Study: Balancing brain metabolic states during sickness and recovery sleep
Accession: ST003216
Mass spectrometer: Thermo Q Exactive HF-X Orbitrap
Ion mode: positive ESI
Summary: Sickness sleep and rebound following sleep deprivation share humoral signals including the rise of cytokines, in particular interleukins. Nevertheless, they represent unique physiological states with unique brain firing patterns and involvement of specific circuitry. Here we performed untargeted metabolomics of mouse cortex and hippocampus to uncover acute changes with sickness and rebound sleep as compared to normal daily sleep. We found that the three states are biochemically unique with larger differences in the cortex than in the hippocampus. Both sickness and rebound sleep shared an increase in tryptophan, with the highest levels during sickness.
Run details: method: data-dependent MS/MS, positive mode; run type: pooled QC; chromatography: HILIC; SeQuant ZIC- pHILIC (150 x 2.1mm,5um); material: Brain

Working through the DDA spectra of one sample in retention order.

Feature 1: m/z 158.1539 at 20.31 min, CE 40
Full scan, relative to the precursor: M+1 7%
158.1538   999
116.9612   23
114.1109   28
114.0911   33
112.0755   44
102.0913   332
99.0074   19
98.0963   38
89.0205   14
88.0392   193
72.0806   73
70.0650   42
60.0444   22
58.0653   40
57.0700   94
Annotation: Composition C9H20NO+; not identified further.
Annotated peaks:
57.0700 = C4H9+ (C5H11NO lost)
58.0653 = C3H8N+ (C6H12O lost)
60.0444 = C2H6NO+ (C7H14 lost)
70.0650 = C4H8N+ (C5H12O lost)
72.0806 = C4H10N+ (C5H10O lost)
98.0963 = C6H12N+ (C3H8O lost)
102.0913 = C5H12NO+ (C4H8 lost)
114.0911 = C6H12NO+ (C3H8 lost)
158.1538 = C9H20NO+ (precursor)
Ranked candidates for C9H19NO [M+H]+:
N,N-dibutylformamide, CCCCN(C=O)CCCC, p=0.13
none of these, p=0.87

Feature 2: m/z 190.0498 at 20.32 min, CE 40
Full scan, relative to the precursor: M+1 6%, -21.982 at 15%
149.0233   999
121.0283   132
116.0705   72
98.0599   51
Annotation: Composition C10H8NO3+; not identified further.
Annotated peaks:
121.0283 = C7H5O2+ (C3H3NO lost)
149.0233 = C8H5O3+ (C2H3N lost)

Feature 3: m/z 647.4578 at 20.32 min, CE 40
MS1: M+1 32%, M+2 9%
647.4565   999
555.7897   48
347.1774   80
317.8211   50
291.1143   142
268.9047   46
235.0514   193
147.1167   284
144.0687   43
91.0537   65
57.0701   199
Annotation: C42H64O3P+; most likely C42H63O3P as [M+H]+. No structure assigned. Likely class: Benzene and substituted derivatives.
Annotated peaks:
57.0701 = C4H9+
91.0537 = C7H7+
147.1167 = C11H15+
235.0514 = C12H12O3P+
291.1143 = C16H20O3P+
347.1774 = C20H28O3P+
647.4565 = C42H64O3P+ (precursor)
Ranked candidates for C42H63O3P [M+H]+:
Irgafos 168, CC(C)(C)c1ccc(OP(Oc2ccc(C(C)(C)C)cc2C(C)(C)C)Oc2ccc(C(C)(C)C)cc2C(C)(C)C)c(C(C)(C)C)c1, p=0.30
tris(3,5-ditert-butylphenyl) phosphite, CC(C)(C)c1cc(OP(Oc2cc(C(C)(C)C)cc(C(C)(C)C)c2)Oc2cc(C(C)(C)C)cc(C(C)(C)C)c2)cc(C(C)(C)C)c1, p=0.07
none of these, p=0.63

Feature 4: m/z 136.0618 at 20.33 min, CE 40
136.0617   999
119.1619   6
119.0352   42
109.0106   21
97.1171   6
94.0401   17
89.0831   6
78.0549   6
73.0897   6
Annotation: Composition C5H6N5+; not identified further. Likely class: Imidazopyrimidines.
Annotated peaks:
94.0401 = C4H4N3+ (CH2N2 lost)
119.0352 = C5H3N4+ (NH3 lost)
136.0617 = C5H6N5+ (precursor)

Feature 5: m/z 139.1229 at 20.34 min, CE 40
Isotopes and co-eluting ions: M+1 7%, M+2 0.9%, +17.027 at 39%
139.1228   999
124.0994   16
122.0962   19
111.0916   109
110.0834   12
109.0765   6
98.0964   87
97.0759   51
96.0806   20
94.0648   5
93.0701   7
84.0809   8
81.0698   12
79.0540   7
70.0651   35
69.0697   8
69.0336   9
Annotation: Composition C8H15N2+; not identified further.
Annotated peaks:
69.0697 = C5H9+ (C3H6N2 lost)
70.0651 = C4H8N+ (C4H7N lost)
79.0540 = C6H7+ (C2H8N2 lost)
81.0698 = C6H9+ (C2H6N2 lost)
84.0809 = C5H10N+ (C3H5N lost)
93.0701 = C7H9+ (CH6N2 lost)
94.0648 = C6H8N+ (C2H7N lost)
96.0806 = C6H10N+ (C2H5N lost)
97.0759 = C5H9N2+ (C3H6 lost)
98.0964 = C6H12N+ (C2H3N lost)
109.0765 = C6H9N2+ (C2H6 lost)
111.0916 = C6H11N2+ (C2H4 lost)
122.0962 = C8H12N+ (NH3 lost)
139.1228 = C8H15N2+ (precursor)
